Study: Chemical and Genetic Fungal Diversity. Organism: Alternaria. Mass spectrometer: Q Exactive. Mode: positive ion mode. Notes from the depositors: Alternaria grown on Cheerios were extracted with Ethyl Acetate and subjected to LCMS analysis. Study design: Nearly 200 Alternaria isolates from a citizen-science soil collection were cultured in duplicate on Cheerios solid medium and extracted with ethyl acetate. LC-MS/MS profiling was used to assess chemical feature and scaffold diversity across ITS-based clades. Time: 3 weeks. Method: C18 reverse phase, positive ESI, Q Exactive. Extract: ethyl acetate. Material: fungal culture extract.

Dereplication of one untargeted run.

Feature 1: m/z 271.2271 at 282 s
235.206 0.763 [C16H27O+ (2 H2O lost)]
217.195 0.878 [C16H25+ (3 H2O lost)]
147.117 0.340 [C11H15+]
111.117 0.535 [C8H15+]
109.101 0.346 [C8H13+]
97.101 1.000 [C7H13+]
95.086 0.555 [C7H11+]
83.086 0.779 [C6H11+]
81.070 0.492 [C6H9+]
69.070 0.943 [C5H9+]
-> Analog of 16-hydroxypalmitic acid (O=C(O)CCCCCCCCCCCCCCCO); mass difference -2.0157, -H2. Ion C16H31O3+, neutral C16H30O3. Reads as two fewer hydrogens (one more ring or double bond). The link is tentative.

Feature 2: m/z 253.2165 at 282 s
235.206 0.714 [C16H27O+ (H2O lost)]
217.195 1.000 [C16H25+ (2 H2O lost)]
133.101 0.399 [C10H13+]
111.117 0.435 [C8H15+]
109.101 0.363 [C8H13+]
97.101 0.769 [C7H13+]
95.086 0.591 [C7H11+]
83.086 0.651 [C6H11+]
81.070 0.509 [C6H9+]
69.070 0.857 [C5H9+]
-> Composition C16H29O2+; not identified further. (p = 1.00)

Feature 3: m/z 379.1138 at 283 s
267.086 0.060 [C13H15O6+]
219.138 0.066 [C14H19O2+]
153.055 0.065 [C8H9O3+]
123.044 0.114 [C7H7O2+]
121.065 0.080 [C8H9O+]
115.039 0.071
113.035 0.256 [C4H5N2O2+]
107.049 1.000 [C7H7O+]
97.028 0.244 [C5H5O2+]
93.070 0.064 [C7H9+]
-> Ion C17H19N2O8+, likely [M+H]+ of C17H18N2O8; structure open. (p = 0.97)

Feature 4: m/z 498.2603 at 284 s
321.181 0.081 [C17H25N2O4+]
250.144 0.210 [C14H20NO3+]
249.123 0.292 [C13H17N2O3+]
221.129 0.750 [C12H17N2O2+]
204.138 0.081 [C13H18NO+]
182.081 0.115 [C9H12NO3+]
176.107 0.110 [C11H14NO+]
165.055 0.269 [C9H9O3+]
150.091 1.000 [C9H12NO+]
136.076 0.141 [C8H10NO+]
-> Ion C27H36N3O6+, likely [M+H]+ of C27H35N3O6; structure open. (p = 0.99).
Ranked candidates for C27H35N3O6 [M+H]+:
COc1ccc(CC(N)C(=O)NC(C)C(=O)NC(Cc2ccc(OCC=C(C)C)cc2)C(=O)O)cc1 (in silico), p=11%
something else, p=89%

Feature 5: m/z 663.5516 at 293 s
495.266 0.030
333.282 0.042
332.279 0.340 [C18H38NO4+]
315.272 0.115
314.269 1.000 [C18H36NO3+]
296.258 0.234 [C18H34NO2+]
268.264 0.274 [C17H34NO+]
250.253 0.288 [C17H32N+]
95.086 0.033
74.024 0.104 [C2H4NO2+]
-> Composition C36H75N2O8+; not identified further. (p = 0.99)

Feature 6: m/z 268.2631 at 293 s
268.263 1.000 [C17H34NO+ precursor]
250.253 0.363 [C17H32N+ (H2O lost)]
121.101 0.086
107.085 0.071 [C8H11+]
95.085 0.155 [C7H11+]
93.070 0.082 [C7H9+]
83.085 0.083 [C6H11+]
81.070 0.142 [C6H9+]
69.070 0.105 [C5H9+]
67.054 0.089 [C5H7+]
-> Composition C17H34NO+; not identified further. (p = 1.00) Possibly an in-source product of 5.

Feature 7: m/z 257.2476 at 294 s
137.133 0.193 [C10H17+]
123.117 0.375 [C9H15+]
111.117 0.253 [C8H15+]
109.101 0.686 [C8H13+]
97.101 0.542 [C7H13+]
95.086 1.000 [C7H11+]
83.085 0.677 [C6H11+]
81.070 0.786 [C6H9+]
69.070 0.574 [C5H9+]
67.054 0.303 [C5H7+]
-> Composition C16H33O2+; not identified further. (p = 1.00).
Ranked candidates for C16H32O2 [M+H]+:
16-hydroxyhexadecan-2-one, CC(=O)CCCCCCCCCCCCCCO, p=9%
OCCCCCCC=CCCCCCCCCO (in silico), p=8%
something else, p=83%

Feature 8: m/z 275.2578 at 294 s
137.133 0.204 [C10H17+]
123.117 0.389 [C9H15+]
111.117 0.283 [C8H15+]
109.101 0.683 [C8H13+]
97.101 0.558 [C7H13+]
95.086 1.000 [C7H11+]
83.086 0.658 [C6H11+]
81.070 0.770 [C6H9+]
69.070 0.534 [C5H9+]
67.054 0.277 [C5H7+]
-> Ion C16H35O3+, likely [M+H]+ of C16H34O3; structure open. (p = 0.95)

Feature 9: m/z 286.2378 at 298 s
286.238 0.614 [C16H32NO3+ precursor]
268.227 0.439 [C16H30NO2+ (H2O lost)]
240.232 0.672 [C15H30NO+ (CH2O2 lost)]
222.222 1.000 [C15H28N+ (CH2O2 + H2O lost)]
121.101 0.162
109.101 0.124 [C8H13+]
95.086 0.178 [C7H11+]
81.070 0.200 [C6H9+]
74.024 0.496 [C2H4NO2+]
67.054 0.122 [C5H7+]
-> Composition C16H32NO3+; not identified further. (p = 1.00)

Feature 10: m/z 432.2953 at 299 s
432.295 0.248 [C22H42NO7+ precursor]
372.274 0.417 [C20H38NO5+ (C2H4O2 lost)]
313.257 0.122
312.253 1.000 [C18H34NO3+]
294.243 0.238 [C18H32NO2+]
266.248 0.330 [C17H32NO+]
248.237 0.397 [C17H30N+]
95.086 0.115 [C7H11+]
81.070 0.093 [C6H9+]
74.024 0.204 [C2H4NO2+]
-> Ion C22H42NO7+, likely [M+H]+ of C22H41NO7; structure open. (p = 0.99)

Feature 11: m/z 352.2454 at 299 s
352.246 1.000 [C18H35NNaO4+ precursor]
334.235 0.058 [C18H33NNaO3+ (H2O lost)]
316.225 0.044
290.245 0.187 [C17H33NNaO+ (CH2O3 lost)]
285.052 0.053
277.214 0.203 [C16H30NaO2+ (C2H5NO2 lost)]
215.010 0.070
213.125 0.104
165.055 0.084
69.034 0.061 [C4H5O+]
-> Ion C18H35NNaO4+, likely [M+Na]+ of C18H35NO4; structure open. (p = 0.98)

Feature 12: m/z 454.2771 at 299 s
454.278 1.000 [C22H41NNaO7+ precursor]
394.256 0.131 [C20H37NNaO5+ (C2H4O2 lost)]
393.280 0.035
392.277 0.234 [C21H39NNaO4+ (CH2O3 lost)]
380.249 0.029
379.245 0.239 [C20H36NaO5+ (C2H5NO2 lost)]
332.256 0.108 [C19H35NNaO2+]
319.224 0.071 [C18H32NaO3+]
193.086 0.064 [C11H13O3+]
100.112 0.032 [C6H14N+]
-> Ion C22H41NNaO7+, likely [M+Na]+ of C22H41NO7; structure open. (p = 0.98).
Ranked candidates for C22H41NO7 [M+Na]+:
Sphingofungin C, CCCCCCC(O)CCCCCCC=CC(OC(C)=O)C(O)C(O)C(N)C(=O)O, p=8%
4-acetyloxy-2-amino-3,5,14-trihydroxyicos-6-enoic acid, CCCCCCC(O)CCCCCCC=CC(O)C(OC(C)=O)C(O)C(N)C(=O)O, p=4%
something else, p=88%

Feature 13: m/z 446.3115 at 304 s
446.311 0.494 [C23H44NO7+ precursor]
386.290 0.632 [C21H40NO5+ (C2H4O2 lost)]
368.280 0.127 [C21H38NO4+ (C2H6O3 lost)]
327.272 0.126
326.269 1.000 [C19H36NO3+]
308.258 0.502 [C19H34NO2+]
280.264 0.708 [C18H34NO+]
262.253 0.721 [C18H32N+]
95.086 0.151 [C7H11+]
88.039 0.511 [C3H6NO2+]
-> Ion C23H44NO7+, likely [M+H]+ of C23H43NO7; structure open. (p = 0.78)

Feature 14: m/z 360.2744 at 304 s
360.274 0.161 [C19H38NO5+ precursor]
301.257 0.094
300.253 1.000 [C17H34NO3+ (C2H4O2 lost)]
282.243 0.491 [C17H32NO2+ (C2H6O3 lost)]
254.248 0.674 [C16H32NO+]
236.237 0.657 [C16H30N+]
162.128 0.128 [C11H16N+]
95.086 0.093 [C7H11+]
88.039 0.341 [C3H6NO2+]
81.070 0.076 [C6H9+]
-> Ion C19H38NO5+, likely [M+H]+ of C19H37NO5; structure open. (p = 0.85)

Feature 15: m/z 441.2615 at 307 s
441.263 0.644 [C25H38NaO5+ precursor]
423.248 0.256
396.290 0.100
380.264 0.156
379.261 1.000 [C24H36NaO2+ (CH2O3 lost)]
121.099 0.068
119.084 0.074
111.115 0.099
107.084 0.067
95.084 0.080
-> Ion C25H38NaO5+, likely [M+Na]+ of C25H38O5; structure open. (p = 0.90)

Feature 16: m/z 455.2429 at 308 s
455.243 0.224 [C27H35O6+ precursor]
399.180 0.128 [C23H27O6+ (C4H8 lost)]
263.164 0.207 [C16H23O3+]
259.133 0.243 [C16H19O3+]
193.086 1.000 [C11H13O3+]
179.070 0.118 [C10H11O3+]
139.039 0.160 [C7H7O3+]
133.101 0.096 [C10H13+]
121.101 0.120
119.086 0.101 [C9H11+]
-> Composition C27H35O6+; not identified further. (p = 0.99)

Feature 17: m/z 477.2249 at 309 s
477.224 1.000 [C27H34NaO6+ precursor]
421.162 0.044 [C23H26NaO6+ (C4H8 lost)]
338.181 0.090
337.177 0.722 [C20H26NaO3+]
335.258 0.045
281.115 0.048 [C16H18NaO3+]
215.068 0.030 [C11H12NaO3+]
81.070 0.022
-> Composition C27H34NaO6+; not identified further. Another ion of the same compound would help confirm this. (p = 0.97)

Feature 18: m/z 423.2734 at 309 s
423.276 0.981 [C24H39O6+ precursor]
405.264 0.572 [C24H37O5+ (H2O lost)]
387.253 1.000 [C24H35O4+ (2 H2O lost)]
341.247 0.801 [C23H33O2+ (CH6O4 lost)]
161.132 0.586 [C12H17+]
133.101 0.474 [C10H13+]
107.086 0.563 [C8H11+]
95.086 0.595 [C7H11+]
93.070 0.543 [C7H9+]
81.070 0.491 [C6H9+]
-> Composition C24H39O6+; not identified further. Another ion of the same compound would help confirm this. (p = 0.91)

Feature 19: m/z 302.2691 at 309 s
302.269 0.373 [C17H36NO3+ precursor]
267.195 0.248
266.284 0.176
261.076 0.152
242.248 0.786 [C15H32NO+ (C2H4O2 lost)]
224.237 1.000 [C15H30N+ (C2H6O3 lost)]
109.101 0.169 [C8H13+]
95.086 0.289 [C7H11+]
81.070 0.203 [C6H9+]
69.070 0.150 [C5H9+]
-> Ion C17H36NO3+, likely [M+H]+ of C17H35NO3; structure open. (p = 0.94)

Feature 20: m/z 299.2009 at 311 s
299.201 0.885 [C20H27O2+ precursor]
281.190 0.405 [C20H25O+ (H2O lost)]
259.058 0.908
241.159 1.000 [C17H21O+ (C3H6O lost)]
223.148 0.300 [C17H19+ (C3H8O2 lost)]
213.128 0.334 [C15H17O+ (C5H10O lost)]
211.148 0.342 [C16H19+ (C4H8O2 lost)]
197.133 0.293 [C15H17+]
183.117 0.355 [C14H15+]
171.117 0.610 [C13H15+]
-> Composition C20H27O2+; not identified further. (p = 1.00)

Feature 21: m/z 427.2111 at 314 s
427.206 0.209
409.273 0.254
409.201 1.000 [C25H29O5+ (H2O lost)]
267.175 0.231 [C19H23O+]
235.060 0.191 [C12H11O5+]
173.096 0.185 [C12H13O+]
157.101 0.203 [C12H13+]
95.086 0.182 [C7H11+]
93.070 0.177 [C7H9+]
85.065 0.217 [C5H9O+]
-> Tentative composition C25H31O6+. (p = 0.83)

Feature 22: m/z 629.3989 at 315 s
629.399 1.000 [C31H54N6NaO6+ precursor]
602.410 0.013
601.407 0.073 [C30H54N6NaO5+ (CO lost)]
515.333 0.008
474.304 0.006 [C23H41N5NaO4+]
425.265 0.020
399.236 0.012
395.130 0.008
394.124 0.008
372.226 0.011 [C19H31N3NaO3+]
-> Ion C31H54N6NaO6+, likely [M+Na]+ of C31H54N6O6; structure open. Another ion of the same compound would help confirm this. (p = 0.92)

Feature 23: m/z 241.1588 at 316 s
241.159 1.000 [C17H21O+ precursor]
223.148 0.136 [C17H19+ (H2O lost)]
223.097 0.132
213.164 0.157 [C16H21+ (CO lost)]
199.116 0.281
197.133 0.138 [C15H17+ (C2H4O lost)]
185.133 0.282 [C14H17+ (C3H4O lost)]
171.117 0.314 [C13H15+ (C4H6O lost)]
157.101 0.318 [C12H13+ (C5H8O lost)]
71.049 0.065 [C4H7O+]
-> Composition C17H21O+; not identified further. (p = 1.00)

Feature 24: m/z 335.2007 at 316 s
335.199 1.000 [C23H27O2+ precursor]
317.189 0.265 [C23H25O+ (H2O lost)]
293.189 0.180
249.128 0.466 [C18H17O+ (C5H10O lost)]
241.158 0.189 [C17H21O+ (C6H6O lost)]
239.143 0.230 [C17H19O+ (C6H8O lost)]
223.148 0.177 [C17H19+]
221.133 0.438 [C17H17+]
201.128 0.295 [C14H17O+]
173.133 0.324 [C13H17+]
-> Level 4: C23H27O2+.

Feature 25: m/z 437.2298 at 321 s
437.229 0.712 [C25H34NaO5+ precursor]
419.217 0.155
378.224 0.032
377.212 0.032
376.237 0.156 [C24H33NaO2+•]
375.229 1.000 [C24H32NaO2+ (CH2O3 lost)]
283.170 0.040
221.081 0.099 [C12H13O4+]
-> Ion C25H34NaO5+, likely [M+Na]+ of C25H34O5; structure open. (p = 0.93)

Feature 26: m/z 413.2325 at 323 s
413.231 0.335 [C25H33O5+ precursor]
337.180 0.325 [C22H25O3+ (C3H8O2 lost)]
319.169 0.328 [C22H23O2+ (C3H10O3 lost)]
271.133 1.000 [C17H19O3+]
251.179 0.397 [C19H23+]
229.159 0.392 [C16H21O+]
229.122 0.411 [C15H17O2+]
227.143 0.548 [C16H19O+]
211.112 0.566 [C15H15O+]
183.117 0.344 [C14H15+]
-> Composition C25H33O5+; not identified further. (p = 1.00).
Ranked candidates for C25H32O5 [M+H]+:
Hamigerone, CC(=O)CC1=C(C)C=C2CC(C)C(=O)C(C)C2C1C=C(C)C1OC1(C)C=CC(=O)O, p=15%
something else, p=85%

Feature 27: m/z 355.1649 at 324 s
355.165 0.355 [C20H23N2O4+ precursor]
327.170 0.086 [C19H23N2O3+ (CO lost)]
164.107 0.395 [C10H14NO+]
161.060 0.046 [C10H9O2+]
150.091 0.061 [C9H12NO+]
136.076 0.153 [C8H10NO+]
127.050 0.041 [C5H7N2O2+]
122.068 0.042
121.065 1.000 [C8H9O+]
107.049 0.046 [C7H7O+]
-> Composition C20H23N2O4+; not identified further. (p = 1.00)

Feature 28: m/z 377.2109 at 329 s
377.211 1.000 [C25H29O3+ precursor]
359.200 0.427 [C25H27O2+ (H2O lost)]
331.206 0.760 [C24H27O+ (CH2O2 lost)]
317.189 0.276 [C23H25O+ (C2H4O2 lost)]
316.275 0.222
275.179 0.217 [C21H23+]
261.163 0.263 [C20H21+]
255.138 0.331 [C17H19O2+]
247.148 0.215 [C19H19+]
215.143 0.410 [C15H19O+]
-> Composition C25H29O3+; not identified further. (p = 0.99)

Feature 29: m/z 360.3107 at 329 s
343.303 0.135
342.300 1.000 [C20H40NO3+ (H2O lost)]
324.290 0.430 [C20H38NO2+ (2 H2O lost)]
296.294 0.453 [C19H38NO+ (CH2O2 + H2O lost)]
278.284 0.556 [C19H36N+ (CH6O4 lost)]
121.101 0.109
109.101 0.109 [C8H13+]
95.086 0.166 [C7H11+]
81.070 0.152 [C6H9+]
74.024 0.307 [C2H4NO2+]
-> Ion C20H42NO4+, likely [M+H]+ of C20H41NO4; structure open. (p = 0.96)

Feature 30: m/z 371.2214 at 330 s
371.220 0.143 [C23H31O4+ precursor]
353.211 0.261 [C23H29O3+ (H2O lost)]
335.200 0.313 [C23H27O2+ (2 H2O lost)]
307.206 0.602 [C22H27O+ (CH2O2 + H2O lost)]
294.243 0.199
279.175 0.167 [C20H23O+ (C3H8O3 lost)]
241.159 0.481 [C17H21O+]
223.148 0.185 [C17H19+]
197.133 0.247 [C15H17+]
113.060 1.000 [C6H9O2+]
-> Composition C23H31O4+; not identified further. (p = 0.99)

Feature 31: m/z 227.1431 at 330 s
227.144 1.000 [C16H19O+ precursor]
209.133 0.421 [C16H17+ (H2O lost)]
194.109 0.155 [C15H14+•]
185.132 0.132 [C14H17+ (C2H2O lost)]
185.098 0.085
179.085 0.112 [C14H11+ (C2H8O lost)]
170.109 0.093 [C13H14+•]
169.101 0.091 [C13H13+ (C3H6O lost)]
167.070 0.258
157.101 0.183 [C12H13+ (C4H6O lost)]
-> Composition C16H19O+; not identified further. (p = 1.00)

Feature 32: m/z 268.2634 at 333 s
268.263 1.000 [C17H34NO+ precursor]
250.253 0.356 [C17H32N+ (H2O lost)]
121.101 0.099
107.085 0.081 [C8H11+]
95.085 0.180 [C7H11+]
93.070 0.101 [C7H9+]
83.085 0.097 [C6H11+]
81.070 0.171 [C6H9+]
69.070 0.122 [C5H9+]
67.054 0.108 [C5H7+]
-> Composition C17H34NO+; not identified further. (p = 1.00)

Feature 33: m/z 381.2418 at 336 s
363.232 0.258 [C25H31O2+ (H2O lost)]
277.159 0.329 [C20H21O+]
269.190 0.336 [C19H25O+]
243.174 0.319 [C17H23O+]
183.117 0.909 [C14H15+]
157.101 1.000 [C12H13+]
139.075 0.818 [C8H11O2+]
121.065 0.574 [C8H9O+]
95.086 0.279 [C7H11+]
93.070 0.799 [C7H9+]
-> Composition C25H33O3+; not identified further. (p = 0.99)

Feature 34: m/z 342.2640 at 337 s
324.253 0.393 [C19H34NO3+ (H2O lost)]
314.269 1.000 [C18H36NO3+ (CO lost)]
296.258 0.604 [C18H34NO2+ (CH2O2 lost)]
268.264 0.982 [C17H34NO+ (C2H2O3 lost)]
250.253 0.861 [C17H32N+ (C2H4O4 lost)]
233.226 0.561 [C17H29+]
121.101 0.456
109.101 0.592 [C8H13+]
95.086 0.522 [C7H11+]
81.070 0.437 [C6H9+]
-> Composition C19H36NO4+; not identified further. (p = 0.99)

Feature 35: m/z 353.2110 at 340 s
353.209 0.232 [C23H29O3+ precursor]
335.200 0.327 [C23H27O2+ (H2O lost)]
317.190 0.230 [C23H25O+ (2 H2O lost)]
307.206 1.000 [C22H27O+ (CH2O2 lost)]
293.189 0.185 [C21H25O+ (C2H4O2 lost)]
289.195 0.286 [C22H25+ (CH2O2 + H2O lost)]
279.175 0.542 [C20H23O+ (C3H6O2 lost)]
265.159 0.274 [C19H21O+ (C4H8O2 lost)]
237.164 0.402 [C18H21+]
235.148 0.197 [C18H19+]
-> Composition C23H29O3+; not identified further. (p = 1.00)

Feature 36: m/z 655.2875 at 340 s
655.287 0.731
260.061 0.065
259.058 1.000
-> Unknown.

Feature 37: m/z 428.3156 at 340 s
428.316 1.000 [C27H42NO3+ precursor]
370.282 0.081
369.279 0.466 [C25H37O2+ (C2H5NO lost)]
351.268 0.205 [C25H35O+ (C2H7NO2 lost)]
301.216 0.068 [C20H29O2+]
121.101 0.064
119.086 0.058 [C9H11+]
107.086 0.061 [C8H11+]
95.086 0.067 [C7H11+]
81.070 0.094 [C6H9+]
-> Composition C27H42NO3+; not identified further. (p = 0.93)

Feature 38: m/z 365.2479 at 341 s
365.247 0.938 [C25H33O2+ precursor]
347.237 0.343 [C25H31O+ (H2O lost)]
279.174 1.000 [C20H23O+ (C5H10O lost)]
261.164 0.292 [C20H21+]
251.179 0.285 [C19H23+]
243.175 0.200 [C17H23O+]
225.164 0.197 [C17H21+]
183.117 0.441 [C14H15+]
157.101 0.404 [C12H13+]
135.080 0.406 [C9H11O+]
-> Formula only (level 4): ion C25H33O2+; adduct uncertain.
